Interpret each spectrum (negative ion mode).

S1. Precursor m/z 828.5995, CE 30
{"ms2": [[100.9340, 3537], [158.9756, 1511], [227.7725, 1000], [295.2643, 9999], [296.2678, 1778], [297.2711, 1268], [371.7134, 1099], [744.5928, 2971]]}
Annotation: Unknown. Retention 17.6 min.

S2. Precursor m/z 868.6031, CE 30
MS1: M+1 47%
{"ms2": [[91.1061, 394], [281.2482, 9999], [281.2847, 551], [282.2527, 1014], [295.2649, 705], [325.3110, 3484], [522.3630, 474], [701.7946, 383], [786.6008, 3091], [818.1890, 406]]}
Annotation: Not annotated. Retention 17.7 min.

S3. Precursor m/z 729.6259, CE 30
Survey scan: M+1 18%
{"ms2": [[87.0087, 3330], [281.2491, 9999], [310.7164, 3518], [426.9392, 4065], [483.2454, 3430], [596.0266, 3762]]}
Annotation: No confident match or formula. Retention 18.6 min.

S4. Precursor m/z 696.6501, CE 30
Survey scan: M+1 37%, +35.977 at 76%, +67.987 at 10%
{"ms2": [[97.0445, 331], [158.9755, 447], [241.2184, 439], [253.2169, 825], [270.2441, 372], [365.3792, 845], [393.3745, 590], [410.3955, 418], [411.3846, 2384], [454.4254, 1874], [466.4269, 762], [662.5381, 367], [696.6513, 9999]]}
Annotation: The ion is C43H86NO5-. Class: Sphingolipids. Retention 18.7 min.
Annotated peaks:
m/z 253.2169 C16H29O2-
m/z 270.2441 C16H32NO2-
m/z 365.3792 C25H49O-
m/z 393.3745 C26H49O2-
m/z 411.3846 C26H51O3-
m/z 454.4254 C28H56NO3-
m/z 466.4269 C29H56NO3-
m/z 696.6513 C43H86NO5- (precursor)

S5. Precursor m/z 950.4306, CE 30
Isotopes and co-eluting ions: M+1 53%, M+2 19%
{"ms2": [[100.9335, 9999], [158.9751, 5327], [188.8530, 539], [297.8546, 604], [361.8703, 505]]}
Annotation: Not annotated. Retention 19.8 min.

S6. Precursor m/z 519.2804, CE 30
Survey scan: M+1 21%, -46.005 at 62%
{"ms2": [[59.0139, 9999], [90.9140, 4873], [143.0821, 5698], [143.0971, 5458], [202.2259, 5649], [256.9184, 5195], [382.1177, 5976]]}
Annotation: Unknown. Retention 20.5 min.

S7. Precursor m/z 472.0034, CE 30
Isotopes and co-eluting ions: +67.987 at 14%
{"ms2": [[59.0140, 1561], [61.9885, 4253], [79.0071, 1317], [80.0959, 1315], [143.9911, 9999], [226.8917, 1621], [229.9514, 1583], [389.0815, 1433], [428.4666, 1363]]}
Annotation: Unassigned. Retention 24.7 min.

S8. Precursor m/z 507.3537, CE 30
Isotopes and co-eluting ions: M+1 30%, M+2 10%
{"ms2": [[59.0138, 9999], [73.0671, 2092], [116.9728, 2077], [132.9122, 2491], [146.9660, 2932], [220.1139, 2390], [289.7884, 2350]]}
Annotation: Not annotated. Retention 25.7 min.

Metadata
Source: Caenorhabditis elegans
MS platform: Thermo Orbitrap ID-X Tribrid
Medium: NGM plates with OP50, 51 mM NaCl
Material: whole worms (day 1 adults)
Method: negative mode lipidomics, C18
Time: day 1 adult
Genotype: osm-8(dr170) mutant
Run details: sample source: C.Elegans tissue
Dataset: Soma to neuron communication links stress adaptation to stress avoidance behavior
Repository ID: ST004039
